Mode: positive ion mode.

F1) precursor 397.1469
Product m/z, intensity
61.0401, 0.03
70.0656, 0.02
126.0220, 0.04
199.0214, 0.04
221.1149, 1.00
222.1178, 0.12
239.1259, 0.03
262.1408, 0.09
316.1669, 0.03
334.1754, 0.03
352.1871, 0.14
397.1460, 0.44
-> C17H26NaO9+; most likely C17H26O9 as [M+Na]+. No structure assigned. tR 1.8 min.
Peak formulas, by exact mass: 397.1460 C17H26NaO9+ precursor; 221.1149 C11H18NaO3+; 199.0214 C6H8NaO6+

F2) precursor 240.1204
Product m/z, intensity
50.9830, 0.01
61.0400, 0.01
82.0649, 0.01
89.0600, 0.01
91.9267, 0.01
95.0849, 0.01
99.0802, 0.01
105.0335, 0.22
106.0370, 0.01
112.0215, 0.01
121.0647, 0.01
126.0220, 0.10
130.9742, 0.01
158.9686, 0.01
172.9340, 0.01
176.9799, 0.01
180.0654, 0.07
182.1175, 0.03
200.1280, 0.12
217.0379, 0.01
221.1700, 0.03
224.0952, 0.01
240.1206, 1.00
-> C10H19NNaO4+; most likely C10H19NO4 as [M+Na]+. No structure assigned. Another ion of the same compound would help confirm this. tR 1.6 min.
Peak formulas, by exact mass: 240.1206 C10H19NNaO4+ precursor; 200.1280 C10H18NO3+ (HNaO lost); 182.1175 C10H16NO2+ (H3NaO2 lost); 105.0335 C7H5O+; 99.0802 C6H11O+; 89.0600 C4H9O2+

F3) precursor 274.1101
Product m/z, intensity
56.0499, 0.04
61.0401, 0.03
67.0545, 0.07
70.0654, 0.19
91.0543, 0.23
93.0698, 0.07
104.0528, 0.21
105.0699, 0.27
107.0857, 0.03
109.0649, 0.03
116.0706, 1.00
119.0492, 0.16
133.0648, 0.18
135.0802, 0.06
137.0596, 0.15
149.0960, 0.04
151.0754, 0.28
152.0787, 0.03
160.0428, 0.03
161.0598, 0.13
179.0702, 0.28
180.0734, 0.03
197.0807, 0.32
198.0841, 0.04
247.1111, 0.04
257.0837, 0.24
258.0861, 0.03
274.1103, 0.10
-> Best ion formula, uncertain: C12H20NO4S+. tR 1.8 min.
Peak formulas, by exact mass: 274.1103 C12H20NO4S+ precursor; 257.0837 C12H17O4S+ (NH3 lost); 197.0807 C10H13O4+ (C2H7NS lost); 179.0702 C10H11O3+ (C2H9NOS lost); 161.0598 C10H9O2+; 151.0754 C9H11O2+; 137.0596 C8H9O2+; 135.0802 C9H11O+; 133.0648 C9H9O+; 119.0492 C8H7O+; 116.0706 C5H10NO2+; 105.0699 C8H9+; 104.0528 C4H10NS+; 93.0698 C7H9+; 91.0543 C7H7+; 70.0654 C4H8N+; 67.0545 C5H7+; 56.0499 C3H6N+

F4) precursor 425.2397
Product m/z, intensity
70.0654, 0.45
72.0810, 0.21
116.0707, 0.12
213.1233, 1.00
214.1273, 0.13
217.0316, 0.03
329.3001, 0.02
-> Ion formula C20H33N4O6+; adduct and structure open. Likely class: Polypeptides. tR 1.8 min.
Peak formulas, by exact mass: 213.1233 C10H17N2O3+; 116.0707 C5H10NO2+; 72.0810 C4H10N+; 70.0654 C4H8N+

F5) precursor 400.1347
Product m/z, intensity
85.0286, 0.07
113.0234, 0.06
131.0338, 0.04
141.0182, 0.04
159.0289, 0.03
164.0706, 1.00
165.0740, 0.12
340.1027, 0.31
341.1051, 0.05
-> The ion is best explained as C16H22N3O9+. tR 1.9 min.
Peak formulas, by exact mass: 340.1027 C15H18NO8+ (CH4N2O lost); 164.0706 C9H10NO2+; 113.0234 C5H5O3+; 85.0286 C4H5O2+

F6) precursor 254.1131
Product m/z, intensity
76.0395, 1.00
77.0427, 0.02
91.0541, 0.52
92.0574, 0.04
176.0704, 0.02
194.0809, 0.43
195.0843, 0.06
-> The ion is best explained as C11H16N3O4+. tR 1.7 min.
Peak formulas, by exact mass: 194.0809 C10H12NO3+ (CH4N2O lost); 91.0541 C7H7+; 76.0395 C2H6NO2+

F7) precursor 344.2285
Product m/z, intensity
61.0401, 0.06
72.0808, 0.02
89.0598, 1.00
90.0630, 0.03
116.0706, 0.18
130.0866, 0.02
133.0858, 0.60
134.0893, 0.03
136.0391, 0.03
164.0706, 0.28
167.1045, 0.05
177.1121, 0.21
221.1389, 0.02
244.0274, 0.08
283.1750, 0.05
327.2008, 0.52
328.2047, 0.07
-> Ion formula C14H34NO8+; adduct and structure open. Likely class: Organooxygen compounds. tR 1.8 min.
Peak formulas, by exact mass: 327.2008 C14H31O8+ (NH3 lost); 283.1750 C12H27O7+ (C2H7NO lost); 177.1121 C8H17O4+; 164.0706 C9H10NO2+; 133.0858 C6H13O3+; 89.0598 C4H9O2+

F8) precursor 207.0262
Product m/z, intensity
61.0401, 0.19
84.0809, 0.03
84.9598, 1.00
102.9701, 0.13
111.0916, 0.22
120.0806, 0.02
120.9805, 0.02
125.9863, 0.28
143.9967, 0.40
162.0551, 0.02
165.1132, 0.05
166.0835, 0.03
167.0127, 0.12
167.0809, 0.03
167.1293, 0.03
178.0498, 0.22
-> Unassigned. tR 1.6 min.

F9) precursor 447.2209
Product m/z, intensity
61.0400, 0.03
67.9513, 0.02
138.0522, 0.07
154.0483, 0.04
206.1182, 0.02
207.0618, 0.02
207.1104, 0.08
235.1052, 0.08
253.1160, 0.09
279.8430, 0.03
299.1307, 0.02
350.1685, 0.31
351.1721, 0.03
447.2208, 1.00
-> C20H32N4NaO6+; most likely C20H32N4O6 as [M+Na]+. No structure assigned. Likely class: Polypeptides. tR 1.8 min.
Peak formulas, by exact mass: 447.2208 C20H32N4NaO6+ precursor; 350.1685 C15H25N3NaO5+ (C5H7NO lost); 253.1160 C10H18N2NaO4+; 235.1052 C10H16N2NaO3+; 207.1104 C9H16N2NaO2+; 206.1182 C12H16NO2+; 138.0522 C5H9NNaO2+

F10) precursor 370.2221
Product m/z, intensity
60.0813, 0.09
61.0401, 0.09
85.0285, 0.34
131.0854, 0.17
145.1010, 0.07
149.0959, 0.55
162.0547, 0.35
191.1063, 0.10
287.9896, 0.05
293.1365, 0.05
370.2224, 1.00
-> acylcarnitine; CAR 12:3;O2; C19H31NO6; [M+H]+. tR 1.7 min.
Peak formulas, by exact mass: 370.2224 C19H32NO6+ precursor; 191.1063 C12H15O2+; 162.0547 C9H8NO2+; 149.0959 C10H13O+; 145.1010 C11H13+; 131.0854 C10H11+; 85.0285 C4H5O2+; 60.0813 C3H10N+

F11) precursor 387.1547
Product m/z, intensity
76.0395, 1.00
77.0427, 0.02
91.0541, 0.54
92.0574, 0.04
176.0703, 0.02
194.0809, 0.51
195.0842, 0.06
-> Ion formula C20H23N2O6+; adduct and structure open. Likely class: Carboxylic acids and derivatives. tR 1.7 min.
Peak formulas, by exact mass: 194.0809 C10H12NO3+; 91.0541 C7H7+; 76.0395 C2H6NO2+

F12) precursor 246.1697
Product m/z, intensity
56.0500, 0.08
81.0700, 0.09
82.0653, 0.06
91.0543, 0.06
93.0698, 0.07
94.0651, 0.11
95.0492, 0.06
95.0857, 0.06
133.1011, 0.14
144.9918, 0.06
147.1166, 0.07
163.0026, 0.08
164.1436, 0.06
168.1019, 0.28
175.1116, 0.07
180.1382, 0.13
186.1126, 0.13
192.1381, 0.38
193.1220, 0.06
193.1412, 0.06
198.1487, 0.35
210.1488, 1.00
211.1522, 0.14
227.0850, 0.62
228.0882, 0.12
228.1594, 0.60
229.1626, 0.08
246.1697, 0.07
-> Ion formula C12H24NO4+; adduct and structure open. tR 1.9 min.
Peak formulas, by exact mass: 246.1697 C12H24NO4+ precursor; 228.1594 C12H22NO3+ (H2O lost); 210.1488 C12H20NO2+ (2 H2O lost); 198.1487 C11H20NO2+ (CH4O2 lost); 193.1220 C12H17O2+ (2 H2O + NH3 lost); 192.1381 C12H18NO+ (3 H2O lost); 186.1126 C9H16NO3+ (C3H8O lost); 180.1382 C11H18NO+ (CH6O3 lost); 175.1116 C12H15O+ (H9NO3 lost); 168.1019 C9H14NO2+ (C3H10O2 lost); 164.1436 C11H18N+ (CH6O4 lost); 147.1166 C11H15+ (CH9NO4 lost); 133.1011 C10H13+; 95.0857 C7H11+; 95.0492 C6H7O+; 94.0651 C6H8N+; 93.0698 C7H9+; 91.0543 C7H7+; 82.0653 C5H8N+; 81.0700 C6H9+; 56.0500 C3H6N+

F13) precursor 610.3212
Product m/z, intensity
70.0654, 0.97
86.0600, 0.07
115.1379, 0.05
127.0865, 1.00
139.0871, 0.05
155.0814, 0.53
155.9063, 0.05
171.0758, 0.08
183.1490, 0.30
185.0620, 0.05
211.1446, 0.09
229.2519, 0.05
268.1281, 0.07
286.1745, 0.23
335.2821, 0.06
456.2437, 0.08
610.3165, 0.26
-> C27H44N7O9+; most likely C27H43N7O9 as [M+H]+. No structure assigned. tR 1.6 min.
Peak formulas, by exact mass: 610.3165 C27H44N7O9+ precursor; 456.2437 C20H34N5O7+; 286.1745 C11H22N6O3+•; 229.2519 C15H33O+; 211.1446 C11H19N2O2+; 183.1490 C10H19N2O+; 171.0758 C7H11N2O3+; 155.0814 C7H11N2O2+; 139.0871 C7H11N2O+; 127.0865 C6H11N2O+; 86.0600 C4H8NO+; 70.0654 C4H8N+
Ranked candidates for C27H43N7O9 [M+H]+: 0.18 CC(C)CC(NC(=O)C1CCCN1C(=O)CNC(=O)C1CC(O)CN1C(=O)C1CCCN1C(=O)CN)C(=O)NCC(=O)O (in silico); 0.82 other

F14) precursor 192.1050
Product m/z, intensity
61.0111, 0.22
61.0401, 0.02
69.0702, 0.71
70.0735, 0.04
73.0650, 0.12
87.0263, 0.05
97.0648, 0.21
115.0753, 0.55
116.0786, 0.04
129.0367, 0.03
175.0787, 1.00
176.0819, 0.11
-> Ion formula C8H18NO2S+; adduct and structure open. tR 1.6 min.
Peak formulas, by exact mass: 175.0787 C8H15O2S+ (NH3 lost); 115.0753 C6H11O2+ (C2H7NS lost); 97.0648 C6H9O+ (C2H9NOS lost); 87.0263 C4H7S+; 73.0650 C4H9O+; 69.0702 C5H9+; 61.0111 C2H5S+

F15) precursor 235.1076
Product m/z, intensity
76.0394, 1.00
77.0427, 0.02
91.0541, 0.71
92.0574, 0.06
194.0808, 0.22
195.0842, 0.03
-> Ion formula C12H15N2O3+; adduct and structure open. Likely class: Carboxylic acids and derivatives. tR 1.7 min.
Peak formulas, by exact mass: 194.0808 C10H12NO3+ (C2H3N lost); 91.0541 C7H7+; 76.0394 C2H6NO2+

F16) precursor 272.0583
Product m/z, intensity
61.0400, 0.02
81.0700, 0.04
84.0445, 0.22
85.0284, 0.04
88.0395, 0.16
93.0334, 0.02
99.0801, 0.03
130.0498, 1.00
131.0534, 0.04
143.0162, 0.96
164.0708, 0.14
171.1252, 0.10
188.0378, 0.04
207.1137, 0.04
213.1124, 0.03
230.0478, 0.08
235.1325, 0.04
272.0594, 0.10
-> C11H14NO5S+; most likely C11H13NO5S as [M+H]+. No structure assigned. Likely class: Carboxylic acids and derivatives. tR 1.9 min.
Peak formulas, by exact mass: 272.0594 C11H14NO5S+ precursor; 230.0478 C9H12NO4S+ (C2H2O lost); 164.0708 C9H10NO2+; 143.0162 C6H7O2S+; 130.0498 C5H8NO3+; 88.0395 C3H6NO2+; 84.0445 C4H6NO+

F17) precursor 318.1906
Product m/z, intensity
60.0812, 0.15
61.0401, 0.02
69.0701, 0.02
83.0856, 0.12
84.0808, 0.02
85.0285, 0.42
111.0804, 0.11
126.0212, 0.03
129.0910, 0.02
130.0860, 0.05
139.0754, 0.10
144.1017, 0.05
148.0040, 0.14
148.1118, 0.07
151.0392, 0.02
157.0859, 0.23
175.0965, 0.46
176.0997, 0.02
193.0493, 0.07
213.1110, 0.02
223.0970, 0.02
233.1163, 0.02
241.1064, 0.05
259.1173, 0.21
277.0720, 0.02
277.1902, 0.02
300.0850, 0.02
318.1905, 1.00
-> Fragments are those of a acylcarnitine. Mass fits CAR 8:1;O2, C15H27NO6, as [M+H]+. tR 1.8 min.
Peak formulas, by exact mass: 318.1905 C15H28NO6+ precursor; 259.1173 C12H19O6+ (C3H9N lost); 241.1064 C12H17O5+ (C3H11NO lost); 213.1110 C11H17O4+; 175.0965 C8H15O4+; 157.0859 C8H13O3+; 151.0392 C8H7O3+; 148.1118 C10H14N+; 144.1017 C7H14NO2+; 139.0754 C8H11O2+; 130.0860 C6H12NO2+; 111.0804 C7H11O+; 85.0285 C4H5O2+; 84.0808 C5H10N+; 83.0856 C6H11+; 60.0812 C3H10N+

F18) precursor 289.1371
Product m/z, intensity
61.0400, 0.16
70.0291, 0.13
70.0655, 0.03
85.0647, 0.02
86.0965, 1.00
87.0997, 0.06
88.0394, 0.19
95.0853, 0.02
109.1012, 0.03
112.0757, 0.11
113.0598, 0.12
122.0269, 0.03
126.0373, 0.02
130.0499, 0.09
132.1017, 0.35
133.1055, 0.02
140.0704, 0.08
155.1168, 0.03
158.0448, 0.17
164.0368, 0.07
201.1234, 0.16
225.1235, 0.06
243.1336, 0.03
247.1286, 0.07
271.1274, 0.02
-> C12H21N2O6+; most likely C12H20N2O6 as [M+H]+. No structure assigned. Likely class: Carboxylic acids and derivatives. tR 1.7 min.
Peak formulas, by exact mass: 247.1286 C10H19N2O5+ (C2H2O lost); 225.1235 C11H17N2O3+ (CH2O2 + H2O lost); 201.1234 C9H17N2O3+ (C3H4O3 lost); 158.0448 C6H8NO4+; 140.0704 C7H10NO2+; 132.1017 C6H14NO2+; 130.0499 C5H8NO3+; 113.0598 C6H9O2+; 112.0757 C6H10NO+; 88.0394 C3H6NO2+; 86.0965 C5H12N+; 70.0291 C3H4NO+

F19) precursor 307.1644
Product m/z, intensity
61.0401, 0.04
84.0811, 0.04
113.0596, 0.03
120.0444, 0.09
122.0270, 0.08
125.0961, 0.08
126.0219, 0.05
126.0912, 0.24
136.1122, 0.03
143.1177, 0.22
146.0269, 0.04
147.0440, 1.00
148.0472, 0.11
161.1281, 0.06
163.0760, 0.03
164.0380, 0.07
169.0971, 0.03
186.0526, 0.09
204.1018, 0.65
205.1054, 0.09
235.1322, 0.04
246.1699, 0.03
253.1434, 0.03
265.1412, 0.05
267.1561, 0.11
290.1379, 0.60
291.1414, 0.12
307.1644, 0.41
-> Best ion formula, uncertain: C16H23N2O4+. tR 1.8 min.
Peak formulas, by exact mass: 307.1644 C16H23N2O4+ precursor; 290.1379 C16H20NO4+ (NH3 lost); 204.1018 C12H14NO2+; 161.1281 C7H17N2O2+; 147.0440 C9H7O2+; 143.1177 C7H15N2O+; 126.0912 C7H12NO+; 125.0961 C8H13O+; 120.0444 C7H6NO+

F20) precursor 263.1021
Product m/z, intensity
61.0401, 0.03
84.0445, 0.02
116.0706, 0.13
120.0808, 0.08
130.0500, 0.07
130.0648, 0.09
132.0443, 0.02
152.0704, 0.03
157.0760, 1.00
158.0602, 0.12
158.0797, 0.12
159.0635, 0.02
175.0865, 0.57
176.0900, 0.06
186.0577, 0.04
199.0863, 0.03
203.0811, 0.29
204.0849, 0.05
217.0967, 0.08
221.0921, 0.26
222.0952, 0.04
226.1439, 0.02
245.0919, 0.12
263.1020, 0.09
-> C13H15N2O4+; most likely C13H14N2O4 as [M+H]+. No structure assigned. Likely class: Indoles and derivatives. tR 1.7 min.
Peak formulas, by exact mass: 263.1020 C13H15N2O4+ precursor; 245.0919 C13H13N2O3+ (H2O lost); 221.0921 C11H13N2O3+ (C2H2O lost); 217.0967 C12H13N2O2+ (CH2O2 lost); 203.0811 C11H11N2O2+ (C2H4O2 lost); 175.0865 C10H11N2O+ (C3H4O3 lost); 158.0602 C10H8NO+; 157.0760 C10H9N2+; 130.0648 C9H8N+; 130.0500 C5H8NO3+; 120.0808 C8H10N+; 116.0706 C5H10NO2+
Ranked candidates for C13H14N2O4 [M+H]+: 0.40 CC(=O)N1C(C(=O)O)CC2(O)c3ccccc3NC12; 0.16 2-acetamido-3-(2-oxo-1,3-dihydroindol-3-yl)propanoic acid, CC(=O)NC(CC1C(=O)Nc2ccccc21)C(=O)O; 0.44 other

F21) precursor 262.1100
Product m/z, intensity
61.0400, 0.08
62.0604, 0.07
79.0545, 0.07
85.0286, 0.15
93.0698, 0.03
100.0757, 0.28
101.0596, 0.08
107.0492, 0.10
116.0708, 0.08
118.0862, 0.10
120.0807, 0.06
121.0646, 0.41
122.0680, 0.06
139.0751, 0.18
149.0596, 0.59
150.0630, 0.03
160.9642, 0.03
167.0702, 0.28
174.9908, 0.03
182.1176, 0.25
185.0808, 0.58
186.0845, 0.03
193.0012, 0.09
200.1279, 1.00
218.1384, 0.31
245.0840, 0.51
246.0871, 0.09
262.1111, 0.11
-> Best ion formula, uncertain: C11H20NO4S+. tR 1.5 min.
Peak formulas, by exact mass: 262.1111 C11H20NO4S+ precursor; 245.0840 C11H17O4S+ (NH3 lost); 218.1384 C10H20NO4+ (CS lost); 200.1279 C10H18NO3+ (CH2OS lost); 185.0808 C9H13O4+ (C2H7NS lost); 182.1176 C10H16NO2+ (CH4O2S lost); 167.0702 C9H11O3+ (C2H9NOS lost); 149.0596 C9H9O2+; 139.0751 C8H11O2+; 121.0646 C8H9O+; 120.0807 C8H10N+; 118.0862 C5H12NO2+; 116.0708 C5H10NO2+; 107.0492 C7H7O+; 101.0596 C5H9O2+; 100.0757 C5H10NO+; 85.0286 C4H5O2+; 79.0545 C6H7+; 62.0604 C2H8NO+

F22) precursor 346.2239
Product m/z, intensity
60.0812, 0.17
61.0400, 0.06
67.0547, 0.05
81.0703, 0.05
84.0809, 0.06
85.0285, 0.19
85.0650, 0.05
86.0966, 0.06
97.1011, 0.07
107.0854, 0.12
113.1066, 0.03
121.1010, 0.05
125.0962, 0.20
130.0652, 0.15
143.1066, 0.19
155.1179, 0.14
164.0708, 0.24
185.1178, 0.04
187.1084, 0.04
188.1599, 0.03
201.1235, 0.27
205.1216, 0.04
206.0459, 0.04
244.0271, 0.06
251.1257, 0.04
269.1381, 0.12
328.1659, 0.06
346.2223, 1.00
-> Fragments are those of a acylcarnitine. Mass fits CAR 10:1;O2, C17H31NO6, as [M+H]+. The places of the oxygens and of any double bond are not determined. tR 1.9 min.
Peak formulas, by exact mass: 346.2223 C17H32NO6+ precursor; 269.1381 C14H21O5+ (C3H11NO lost); 185.1178 C10H17O3+; 164.0708 C9H10NO2+; 143.1066 C8H15O2+; 130.0652 C9H8N+; 125.0962 C8H13O+; 121.1010 C9H13+; 107.0854 C8H11+; 97.1011 C7H13+; 86.0966 C5H12N+; 85.0650 C5H9O+; 85.0285 C4H5O2+; 84.0809 C5H10N+; 81.0703 C6H9+; 67.0547 C5H7+; 60.0812 C3H10N+

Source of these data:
Organism or sample type: Rattus norvegicus
MS platform: Q Exactive
Preparation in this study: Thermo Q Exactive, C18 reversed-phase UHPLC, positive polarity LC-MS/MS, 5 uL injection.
Method: C18 RP-UHPLC, Q Exactive, positive mode
Material: urine
MassIVE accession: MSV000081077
